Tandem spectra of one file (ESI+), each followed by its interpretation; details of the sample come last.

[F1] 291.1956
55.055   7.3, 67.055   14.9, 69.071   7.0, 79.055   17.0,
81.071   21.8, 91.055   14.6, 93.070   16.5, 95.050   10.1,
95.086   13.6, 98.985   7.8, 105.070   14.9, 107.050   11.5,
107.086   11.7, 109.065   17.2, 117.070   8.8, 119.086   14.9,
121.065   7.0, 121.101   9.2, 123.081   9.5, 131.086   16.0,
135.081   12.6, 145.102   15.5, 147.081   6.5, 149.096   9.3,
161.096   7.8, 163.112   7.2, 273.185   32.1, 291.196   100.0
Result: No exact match. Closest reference: FA 18:2;O3 ([M+H-2H2O]+ 293.2111), shifted by -2.0157 (-H2). That gives C18H27O3+. The link is tentative. Observed at 11.9 min.
Peak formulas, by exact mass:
- 291.196: C18H27O3+ precursor
- 273.185: C18H25O2+ loss of H2O
- 163.112: C11H15O+
- 161.096: C11H13O+
- 149.096: C10H13O+
- 147.081: C10H11O+
- 145.102: C11H13+
- 135.081: C9H11O+
- 131.086: C10H11+
- 123.081: C8H11O+
- 121.101: C9H13+
- 121.065: C8H9O+
- 119.086: C9H11+
- 117.070: C9H9+
- 109.065: C7H9O+
- 107.086: C8H11+
- 107.050: C7H7O+
- 105.070: C8H9+
- 95.086: C7H11+
- 95.050: C6H7O+
- 93.070: C7H9+
- 91.055: C7H7+
- 81.071: C6H9+
- 79.055: C6H7+
- 69.071: C5H9+
- 67.055: C5H7+
- 55.055: C4H7+

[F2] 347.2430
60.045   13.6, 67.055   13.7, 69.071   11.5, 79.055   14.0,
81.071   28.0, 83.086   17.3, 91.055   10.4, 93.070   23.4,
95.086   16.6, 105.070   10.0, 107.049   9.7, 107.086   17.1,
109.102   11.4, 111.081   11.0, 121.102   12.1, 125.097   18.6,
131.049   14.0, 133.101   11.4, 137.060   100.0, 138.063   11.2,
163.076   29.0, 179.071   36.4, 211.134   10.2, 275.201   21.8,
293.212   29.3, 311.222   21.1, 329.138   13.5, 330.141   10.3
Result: Likely formula C18H34O6 ([M+H]+, ion C18H35O6+). Observed at 11.9 min.
Peak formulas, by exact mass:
- 311.222: C18H31O4+ loss of 2 H2O
- 293.212: C18H29O3+ loss of 3 H2O
- 275.201: C18H27O2+ loss of H8O4
- 179.071: C10H11O3+
- 163.076: C10H11O2+
- 137.060: C8H9O2+
- 133.101: C10H13+
- 131.049: C9H7O+
- 125.097: C8H13O+
- 121.102: C9H13+
- 111.081: C7H11O+
- 109.102: C8H13+
- 107.086: C8H11+
- 107.049: C7H7O+
- 105.070: C8H9+
- 95.086: C7H11+
- 93.070: C7H9+
- 91.055: C7H7+
- 83.086: C6H11+
- 81.071: C6H9+
- 79.055: C6H7+
- 69.071: C5H9+
- 67.055: C5H7+

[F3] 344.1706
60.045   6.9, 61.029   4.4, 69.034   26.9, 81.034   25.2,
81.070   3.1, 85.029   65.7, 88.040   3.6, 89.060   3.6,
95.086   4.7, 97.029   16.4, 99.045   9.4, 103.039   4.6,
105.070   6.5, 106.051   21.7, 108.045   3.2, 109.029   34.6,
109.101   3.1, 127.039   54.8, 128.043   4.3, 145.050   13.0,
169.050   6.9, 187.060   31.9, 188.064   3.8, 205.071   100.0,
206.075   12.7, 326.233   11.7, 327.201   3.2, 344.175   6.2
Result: Composition C16H26NO7+; not identified further. Observed at 11.9 min.
Peak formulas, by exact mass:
- 344.175: C16H26NO7+ precursor
- 205.071: C8H13O6+
- 187.060: C8H11O5+
- 169.050: C8H9O4+
- 145.050: C6H9O4+
- 127.039: C6H7O3+
- 109.029: C6H5O2+
- 105.070: C8H9+
- 103.039: C4H7O3+
- 99.045: C5H7O2+
- 97.029: C5H5O2+
- 95.086: C7H11+
- 85.029: C4H5O2+
- 81.034: C5H5O+
- 69.034: C4H5O+
- 61.029: C2H5O2+

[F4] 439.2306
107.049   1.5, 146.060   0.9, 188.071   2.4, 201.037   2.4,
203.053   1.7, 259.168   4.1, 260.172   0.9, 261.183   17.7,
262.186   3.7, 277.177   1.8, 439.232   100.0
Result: Likely formula C21H36O8 ([M+Na]+, ion C21H36NaO8+). Observed at 11.9 min.
Peak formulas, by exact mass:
- 439.232: C21H36NaO8+ precursor
- 261.183: C15H26NaO2+
- 259.168: C15H24NaO2+
- 203.053: C6H12NaO6+
- 201.037: C6H10NaO6+
- 107.049: C7H7O+

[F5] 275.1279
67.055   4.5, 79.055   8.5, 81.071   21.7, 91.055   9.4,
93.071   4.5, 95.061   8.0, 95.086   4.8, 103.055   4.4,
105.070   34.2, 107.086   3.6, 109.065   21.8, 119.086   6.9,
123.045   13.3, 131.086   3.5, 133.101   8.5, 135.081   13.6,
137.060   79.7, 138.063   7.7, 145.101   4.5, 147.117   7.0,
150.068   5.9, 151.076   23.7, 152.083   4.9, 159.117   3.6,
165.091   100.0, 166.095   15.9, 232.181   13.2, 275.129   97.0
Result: Likely formula C16H18O4 ([M+H]+, ion C16H19O4+). Class: Stilbenes. Observed at 11.9 min.
Peak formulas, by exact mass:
- 275.129: C16H19O4+ precursor
- 165.091: C10H13O2+
- 151.076: C9H11O2+
- 147.117: C11H15+
- 145.101: C11H13+
- 137.060: C8H9O2+
- 135.081: C9H11O+
- 133.101: C10H13+
- 123.045: C7H7O2+
- 119.086: C9H11+
- 109.065: C7H9O+
- 105.070: C8H9+
- 103.055: C8H7+
- 95.086: C7H11+
- 93.071: C7H9+
- 91.055: C7H7+
- 81.071: C6H9+
- 79.055: C6H7+
- 67.055: C5H7+

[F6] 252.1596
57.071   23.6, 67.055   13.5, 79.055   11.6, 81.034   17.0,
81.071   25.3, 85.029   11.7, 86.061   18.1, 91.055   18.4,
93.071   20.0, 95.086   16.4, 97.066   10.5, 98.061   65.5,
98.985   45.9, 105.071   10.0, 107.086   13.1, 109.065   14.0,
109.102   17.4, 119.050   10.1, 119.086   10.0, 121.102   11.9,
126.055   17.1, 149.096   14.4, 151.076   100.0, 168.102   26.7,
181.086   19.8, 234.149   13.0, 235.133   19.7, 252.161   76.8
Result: Composition C14H22NO3+; not identified further. Observed at 11.9 min.
Peak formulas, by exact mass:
- 252.161: C14H22NO3+ precursor
- 234.149: C14H20NO2+ loss of H2O
- 181.086: C10H13O3+ loss of C4H9N
- 168.102: C9H14NO2+ loss of C5H8O
- 151.076: C9H11O2+
- 149.096: C10H13O+
- 126.055: C6H8NO2+
- 121.102: C9H13+
- 119.086: C9H11+
- 119.050: C8H7O+
- 109.102: C8H13+
- 109.065: C7H9O+
- 107.086: C8H11+
- 105.071: C8H9+
- 98.061: C5H8NO+
- 97.066: C6H9O+
- 95.086: C7H11+
- 93.071: C7H9+
- 91.055: C7H7+
- 86.061: C4H8NO+
- 85.029: C4H5O2+
- 81.071: C6H9+
- 81.034: C5H5O+
- 79.055: C6H7+
- 67.055: C5H7+
- 57.071: C4H9+

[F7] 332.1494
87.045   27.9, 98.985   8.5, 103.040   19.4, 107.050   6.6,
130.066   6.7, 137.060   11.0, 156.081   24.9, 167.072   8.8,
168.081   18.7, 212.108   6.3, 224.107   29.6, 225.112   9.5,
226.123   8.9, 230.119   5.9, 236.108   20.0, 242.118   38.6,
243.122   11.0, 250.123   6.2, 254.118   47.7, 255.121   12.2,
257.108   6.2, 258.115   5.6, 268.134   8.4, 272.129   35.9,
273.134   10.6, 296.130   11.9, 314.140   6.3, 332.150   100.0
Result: Likely formula C18H21NO5 ([M+H]+, ion C18H22NO5+). Observed at 11.9 min.
Peak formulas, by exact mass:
- 332.150: C18H22NO5+ precursor
- 314.140: C18H20NO4+ loss of H2O
- 296.130: C18H18NO3+ loss of 2 H2O
- 272.129: C16H18NO3+ loss of C2H4O2
- 268.134: C17H18NO2+ loss of CH2O2 + H2O
- 254.118: C16H16NO2+ loss of C2H6O3
- 250.123: C17H16NO+ loss of CH6O4
- 242.118: C15H16NO2+ loss of C3H6O3
- 236.108: C16H14NO+ loss of C2H8O4
- 230.119: C14H16NO2+
- 226.123: C15H16NO+
- 224.107: C15H14NO+
- 212.108: C14H14NO+
- 168.081: C12H10N+
- 167.072: C9H11O3+
- 156.081: C11H10N+
- 137.060: C8H9O2+
- 130.066: C9H8N+
- 107.050: C7H7O+
- 103.040: C4H7O3+
- 87.045: C4H7O2+

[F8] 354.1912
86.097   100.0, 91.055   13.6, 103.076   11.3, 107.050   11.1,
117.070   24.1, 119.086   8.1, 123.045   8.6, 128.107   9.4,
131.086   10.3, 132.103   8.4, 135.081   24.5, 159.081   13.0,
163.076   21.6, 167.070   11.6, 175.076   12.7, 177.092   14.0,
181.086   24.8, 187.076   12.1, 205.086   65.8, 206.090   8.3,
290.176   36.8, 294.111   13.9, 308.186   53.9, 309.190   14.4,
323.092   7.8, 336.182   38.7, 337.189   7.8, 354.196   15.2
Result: Likely formula C18H27NO6 ([M+H]+, ion C18H28NO6+). Observed at 12.0 min.
Peak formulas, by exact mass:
- 354.196: C18H28NO6+ precursor
- 336.182: C18H26NO5+ loss of H2O
- 308.186: C17H26NO4+ loss of CH2O2
- 294.111: C15H18O6+•
- 290.176: C17H24NO3+ loss of CH2O2 + H2O
- 205.086: C12H13O3+
- 187.076: C12H11O2+
- 181.086: C10H13O3+
- 177.092: C11H13O2+
- 175.076: C11H11O2+
- 167.070: C9H11O3+
- 163.076: C10H11O2+
- 159.081: C11H11O+
- 135.081: C9H11O+
- 132.103: C6H14NO2+
- 131.086: C10H11+
- 128.107: C7H14NO+
- 123.045: C7H7O2+
- 119.086: C9H11+
- 117.070: C9H9+
- 107.050: C7H7O+
- 103.076: C5H11O2+
- 91.055: C7H7+
- 86.097: C5H12N+
Ranked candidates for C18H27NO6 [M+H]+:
- CCC(C)C(NC(=O)CC1CCC(=O)C1CC=CCC(=O)O)C(=O)O, p=0.47
- not listed, p=0.53

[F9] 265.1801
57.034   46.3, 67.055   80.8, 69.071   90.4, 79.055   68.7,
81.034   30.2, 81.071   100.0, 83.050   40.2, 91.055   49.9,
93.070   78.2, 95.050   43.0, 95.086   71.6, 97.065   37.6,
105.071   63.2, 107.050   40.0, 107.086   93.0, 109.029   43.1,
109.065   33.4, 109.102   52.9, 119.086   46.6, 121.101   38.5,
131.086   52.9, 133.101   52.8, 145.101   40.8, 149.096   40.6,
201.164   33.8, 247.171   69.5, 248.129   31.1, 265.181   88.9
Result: Composition C16H25O3+; not identified further. Observed at 12.0 min.
Peak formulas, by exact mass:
- 265.181: C16H25O3+ precursor
- 247.171: C16H23O2+ loss of H2O
- 201.164: C15H21+ loss of CH2O2 + H2O
- 149.096: C10H13O+
- 145.101: C11H13+
- 133.101: C10H13+
- 131.086: C10H11+
- 121.101: C9H13+
- 119.086: C9H11+
- 109.102: C8H13+
- 109.065: C7H9O+
- 109.029: C6H5O2+
- 107.086: C8H11+
- 107.050: C7H7O+
- 105.071: C8H9+
- 97.065: C6H9O+
- 95.086: C7H11+
- 95.050: C6H7O+
- 93.070: C7H9+
- 91.055: C7H7+
- 83.050: C5H7O+
- 81.071: C6H9+
- 81.034: C5H5O+
- 79.055: C6H7+
- 69.071: C5H9+
- 67.055: C5H7+
- 57.034: C3H5O+

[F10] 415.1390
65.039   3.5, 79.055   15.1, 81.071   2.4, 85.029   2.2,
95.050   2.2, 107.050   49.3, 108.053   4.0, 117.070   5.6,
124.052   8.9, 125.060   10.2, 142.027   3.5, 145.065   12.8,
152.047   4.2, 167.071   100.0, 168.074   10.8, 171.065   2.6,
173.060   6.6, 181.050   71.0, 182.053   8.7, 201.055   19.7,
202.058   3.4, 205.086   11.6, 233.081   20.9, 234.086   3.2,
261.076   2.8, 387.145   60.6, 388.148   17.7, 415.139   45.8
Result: Composition C22H23O8+; not identified further. Observed at 12.0 min.
Peak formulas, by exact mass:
- 415.139: C22H23O8+ precursor
- 387.145: C21H23O7+ loss of CO
- 233.081: C13H13O4+
- 205.086: C12H13O3+
- 201.055: C12H9O3+
- 181.050: C9H9O4+
- 173.060: C11H9O2+
- 167.071: C9H11O3+
- 145.065: C10H9O+
- 125.060: C7H9O2+
- 117.070: C9H9+
- 107.050: C7H7O+
- 79.055: C6H7+
Ranked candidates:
- COc1cc(C=C(C=O)C(C=O)=Cc2cc(OC)c(O)c(OC)c2)cc(OC)c1O as [M+H]+, p=0.19
- C=C(C(=O)c1cc(OC)c(O)c(OC)c1)C(CO)C(=O)c1cc(OC)c(O)c(OC)c1 as [M+H-H2O]+, p=0.07
- COc1cc(C2OC(=O)C3C(c4cc(OC)c(O)c(OC)c4)OCC23)cc(OC)c1O as [M+H-H2O]+ (in silico), p=0.04
- not listed, p=0.70

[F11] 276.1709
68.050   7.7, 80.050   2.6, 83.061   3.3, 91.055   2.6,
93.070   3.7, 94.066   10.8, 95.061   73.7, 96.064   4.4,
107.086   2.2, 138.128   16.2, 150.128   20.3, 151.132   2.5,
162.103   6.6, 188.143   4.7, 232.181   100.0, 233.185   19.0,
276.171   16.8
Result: Composition C15H22N3O2+; not identified further. Observed at 12.0 min.
Peak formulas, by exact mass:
- 276.171: C15H22N3O2+ precursor
- 232.181: C14H22N3+ loss of CO2
- 188.143: C13H18N+ loss of C2H4N2O2
- 162.103: C9H12N3+
- 150.128: C10H16N+
- 138.128: C9H16N+
- 95.061: C5H7N2+
- 94.066: C6H8N+
- 68.050: C4H6N+
Ranked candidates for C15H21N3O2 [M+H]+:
- CCCCCc1cccn1C(Cc1cnc[nH]1)C(=O)O (in silico), p=0.12
- not listed, p=0.88

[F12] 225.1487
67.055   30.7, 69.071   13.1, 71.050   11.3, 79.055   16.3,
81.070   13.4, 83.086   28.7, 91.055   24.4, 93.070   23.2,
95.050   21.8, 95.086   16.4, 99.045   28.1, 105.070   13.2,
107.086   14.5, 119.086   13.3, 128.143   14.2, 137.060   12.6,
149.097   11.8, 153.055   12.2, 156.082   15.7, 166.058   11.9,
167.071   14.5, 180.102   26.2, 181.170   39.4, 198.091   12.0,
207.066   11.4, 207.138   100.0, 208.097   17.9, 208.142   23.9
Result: Likely formula C13H20O3 ([M+H]+, ion C13H21O3+). Observed at 12.0 min.
Peak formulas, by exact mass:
- 207.138: C13H19O2+ loss of H2O
- 167.071: C9H11O3+ loss of C4H10
- 153.055: C8H9O3+ loss of C5H12
- 149.097: C10H13O+ loss of C3H8O2
- 137.060: C8H9O2+ loss of C5H12O
- 119.086: C9H11+
- 107.086: C8H11+
- 105.070: C8H9+
- 99.045: C5H7O2+
- 95.086: C7H11+
- 95.050: C6H7O+
- 93.070: C7H9+
- 91.055: C7H7+
- 83.086: C6H11+
- 81.070: C6H9+
- 79.055: C6H7+
- 71.050: C4H7O+
- 69.071: C5H9+
- 67.055: C5H7+
Ranked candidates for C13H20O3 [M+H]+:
- Methyl jasmonate, CCC=CCC1C(=O)CCC1CC(=O)OC, p=0.12
- not listed, p=0.88

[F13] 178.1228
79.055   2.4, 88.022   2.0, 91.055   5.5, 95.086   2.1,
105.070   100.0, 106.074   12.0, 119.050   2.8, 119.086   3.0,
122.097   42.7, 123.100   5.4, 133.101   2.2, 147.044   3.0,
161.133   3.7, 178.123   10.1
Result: Likely formula C11H15NO ([M+H]+, ion C11H16NO+). Observed at 12.0 min.
Peak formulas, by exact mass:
- 178.123: C11H16NO+ precursor
- 122.097: C8H12N+ loss of C3H4O
- 105.070: C8H9+ loss of C3H7NO
- 91.055: C7H7+ loss of C4H9NO
Ranked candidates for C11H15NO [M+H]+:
- N-Phenethylpropionamide, CCC(=O)NCCc1ccccc1, p=0.37
- not listed, p=0.63

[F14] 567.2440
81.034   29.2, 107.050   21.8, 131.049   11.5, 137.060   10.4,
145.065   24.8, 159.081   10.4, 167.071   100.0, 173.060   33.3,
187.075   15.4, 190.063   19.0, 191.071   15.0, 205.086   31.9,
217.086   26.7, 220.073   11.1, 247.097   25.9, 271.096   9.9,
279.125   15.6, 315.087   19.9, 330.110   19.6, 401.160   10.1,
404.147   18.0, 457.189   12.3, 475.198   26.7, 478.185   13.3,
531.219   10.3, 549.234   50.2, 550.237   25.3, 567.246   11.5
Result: Likely formula C28H38O12 ([M+H]+, ion C28H39O12+). Class: Furanoid lignans. Observed at 12.0 min.
Peak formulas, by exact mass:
- 567.246: C28H39O12+ precursor
- 549.234: C28H37O11+ loss of H2O
- 478.185: C24H30O10+•
- 475.198: C25H31O9+ loss of C3H8O3
- 457.189: C25H29O8+
- 404.147: C21H24O8+•
- 401.160: C22H25O7+
- 247.097: C14H15O4+
- 220.073: C12H12O4+•
- 217.086: C13H13O3+
- 205.086: C12H13O3+
- 191.071: C11H11O3+
- 190.063: C11H10O3+•
- 187.075: C12H11O2+
- 173.060: C11H9O2+
- 167.071: C9H11O3+
- 159.081: C11H11O+
- 145.065: C10H9O+
- 137.060: C8H9O2+
- 131.049: C9H7O+
- 107.050: C7H7O+
- 81.034: C5H5O+
Ranked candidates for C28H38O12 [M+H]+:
- COc1cc(C2OCC3C(c4cc(OC)c(OC(CO)CO)c(OC)c4)OCC23)cc(OC)c1OC(CO)CO (in silico), p=0.12
- not listed, p=0.88

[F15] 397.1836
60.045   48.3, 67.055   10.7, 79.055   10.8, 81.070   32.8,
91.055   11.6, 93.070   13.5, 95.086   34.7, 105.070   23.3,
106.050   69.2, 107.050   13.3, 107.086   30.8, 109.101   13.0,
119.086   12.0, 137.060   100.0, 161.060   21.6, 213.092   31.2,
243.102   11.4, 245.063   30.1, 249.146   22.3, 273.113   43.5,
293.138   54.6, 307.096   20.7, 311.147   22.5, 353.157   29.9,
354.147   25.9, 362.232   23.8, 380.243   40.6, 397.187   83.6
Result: Likely formula C18H30O8 ([M+Na]+, ion C18H30NaO8+). Observed at 12.0 min.
Peak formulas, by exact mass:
- 397.187: C18H30NaO8+ precursor
- 311.147: C14H24NaO6+ loss of C4H6O2
- 273.113: C16H17O4+
- 245.063: C8H14NaO7+
- 243.102: C15H15O3+
- 213.092: C14H13O2+
- 161.060: C10H9O2+
- 137.060: C8H9O2+
- 119.086: C9H11+
- 109.101: C8H13+
- 107.086: C8H11+
- 107.050: C7H7O+
- 105.070: C8H9+
- 95.086: C7H11+
- 93.070: C7H9+
- 91.055: C7H7+
- 81.070: C6H9+
- 79.055: C6H7+
- 67.055: C5H7+

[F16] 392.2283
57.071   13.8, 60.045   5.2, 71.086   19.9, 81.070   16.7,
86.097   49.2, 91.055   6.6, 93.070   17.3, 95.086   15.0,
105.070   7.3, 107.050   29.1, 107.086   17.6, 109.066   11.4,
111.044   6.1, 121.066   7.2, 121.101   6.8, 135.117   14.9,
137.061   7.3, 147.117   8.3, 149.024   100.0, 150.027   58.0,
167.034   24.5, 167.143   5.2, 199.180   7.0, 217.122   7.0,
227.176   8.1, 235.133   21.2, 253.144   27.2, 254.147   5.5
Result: Composition C18H34NO8+; not identified further. Another ion of the same compound would help confirm this. Observed at 12.0 min.
Peak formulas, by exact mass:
- 167.143: C11H19O+
- 167.034: C8H7O4+
- 149.024: C8H5O3+
- 147.117: C11H15+
- 137.061: C8H9O2+
- 135.117: C10H15+
- 121.101: C9H13+
- 121.066: C8H9O+
- 111.044: C6H7O2+
- 109.066: C7H9O+
- 107.086: C8H11+
- 107.050: C7H7O+
- 105.070: C8H9+
- 95.086: C7H11+
- 93.070: C7H9+
- 91.055: C7H7+
- 81.070: C6H9+
- 71.086: C5H11+
- 57.071: C4H9+

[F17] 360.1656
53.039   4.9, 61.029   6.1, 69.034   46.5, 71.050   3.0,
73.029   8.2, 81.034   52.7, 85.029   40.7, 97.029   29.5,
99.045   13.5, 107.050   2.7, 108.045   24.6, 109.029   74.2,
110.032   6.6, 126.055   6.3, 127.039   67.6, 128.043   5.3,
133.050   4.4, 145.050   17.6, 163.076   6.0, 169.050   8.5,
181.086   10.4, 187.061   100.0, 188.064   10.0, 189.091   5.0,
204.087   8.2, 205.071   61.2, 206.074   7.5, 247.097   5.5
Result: Composition C16H26NO8+; not identified further. Observed at 12.0 min.
Peak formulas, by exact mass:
- 247.097: C14H15O4+
- 205.071: C8H13O6+
- 204.087: C8H14NO5+
- 189.091: C12H13O2+
- 187.061: C8H11O5+
- 181.086: C10H13O3+
- 169.050: C8H9O4+
- 163.076: C10H11O2+
- 145.050: C6H9O4+
- 133.050: C5H9O4+
- 127.039: C6H7O3+
- 109.029: C6H5O2+
- 99.045: C5H7O2+
- 97.029: C5H5O2+
- 85.029: C4H5O2+
- 81.034: C5H5O+
- 73.029: C3H5O2+
- 69.034: C4H5O+
- 61.029: C2H5O2+
- 53.039: C4H5+

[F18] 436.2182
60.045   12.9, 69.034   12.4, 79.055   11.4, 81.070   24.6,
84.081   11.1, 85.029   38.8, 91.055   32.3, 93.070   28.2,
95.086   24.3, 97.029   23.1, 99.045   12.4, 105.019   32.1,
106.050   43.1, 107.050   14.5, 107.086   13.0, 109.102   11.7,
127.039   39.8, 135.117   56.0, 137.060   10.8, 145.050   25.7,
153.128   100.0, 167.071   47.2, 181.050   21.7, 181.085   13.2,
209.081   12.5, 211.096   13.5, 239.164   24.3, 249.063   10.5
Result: Composition C19H34NO10+; not identified further. Observed at 12.1 min.
Peak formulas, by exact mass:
- 209.081: C11H13O4+
- 181.050: C9H9O4+
- 167.071: C9H11O3+
- 153.128: C10H17O+
- 145.050: C6H9O4+
- 137.060: C8H9O2+
- 135.117: C10H15+
- 127.039: C6H7O3+
- 109.102: C8H13+
- 107.086: C8H11+
- 107.050: C7H7O+
- 105.019: C3H5O4+
- 99.045: C5H7O2+
- 97.029: C5H5O2+
- 95.086: C7H11+
- 93.070: C7H9+
- 91.055: C7H7+
- 85.029: C4H5O2+
- 81.070: C6H9+
- 79.055: C6H7+
- 69.034: C4H5O+

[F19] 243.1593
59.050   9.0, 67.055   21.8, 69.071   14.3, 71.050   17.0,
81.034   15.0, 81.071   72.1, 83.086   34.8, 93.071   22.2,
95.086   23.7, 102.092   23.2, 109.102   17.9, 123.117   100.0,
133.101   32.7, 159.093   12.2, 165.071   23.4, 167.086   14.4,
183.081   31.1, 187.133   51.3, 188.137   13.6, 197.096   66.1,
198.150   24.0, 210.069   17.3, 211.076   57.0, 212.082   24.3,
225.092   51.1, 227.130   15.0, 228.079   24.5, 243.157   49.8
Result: Composition C13H23O4+; not identified further. Another ion of the same compound would help confirm this. Observed at 12.1 min.
Peak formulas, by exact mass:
- 187.133: C10H19O3+ loss of C3H4O
- 133.101: C10H13+
- 123.117: C9H15+
- 109.102: C8H13+
- 95.086: C7H11+
- 93.071: C7H9+
- 83.086: C6H11+
- 81.071: C6H9+
- 81.034: C5H5O+
- 71.050: C4H7O+
- 69.071: C5H9+
- 67.055: C5H7+
- 59.050: C3H7O+

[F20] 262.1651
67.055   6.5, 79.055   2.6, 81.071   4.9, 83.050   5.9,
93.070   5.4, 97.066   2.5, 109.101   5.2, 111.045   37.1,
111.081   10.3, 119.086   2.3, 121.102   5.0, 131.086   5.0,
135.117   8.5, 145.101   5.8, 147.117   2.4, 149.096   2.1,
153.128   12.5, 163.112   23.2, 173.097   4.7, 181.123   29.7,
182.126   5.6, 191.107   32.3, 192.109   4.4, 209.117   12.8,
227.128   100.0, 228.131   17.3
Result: Likely formula C12H20O5 ([M+NH4]+, ion C12H24NO5+). Observed at 12.1 min.
Peak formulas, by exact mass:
- 227.128: C12H19O4+ loss of H2O + NH3
- 191.107: C12H15O2+ loss of H9NO3
- 181.123: C11H17O2+ loss of CH7NO3
- 173.097: C12H13O+ loss of H11NO4
- 163.112: C11H15O+ loss of CH9NO4
- 153.128: C10H17O+
- 145.101: C11H13+
- 135.117: C10H15+
- 131.086: C10H11+
- 121.102: C9H13+
- 111.081: C7H11O+
- 111.045: C6H7O2+
- 109.101: C8H13+
- 93.070: C7H9+
- 83.050: C5H7O+
- 81.071: C6H9+
- 67.055: C5H7+
Ranked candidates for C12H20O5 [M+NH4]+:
- 4-Oxododecanedioic acid, O=C(O)CCCCCCCC(=O)CCC(=O)O, p=0.30
- 6-Oxododecanedioic acid, O=C(O)CCCCCC(=O)CCCCC(=O)O, p=0.04
- not listed, p=0.66

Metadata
Species: Cyrtopodium glutiniferum
Mass spectrometer: Q Exactive Plus
Preparation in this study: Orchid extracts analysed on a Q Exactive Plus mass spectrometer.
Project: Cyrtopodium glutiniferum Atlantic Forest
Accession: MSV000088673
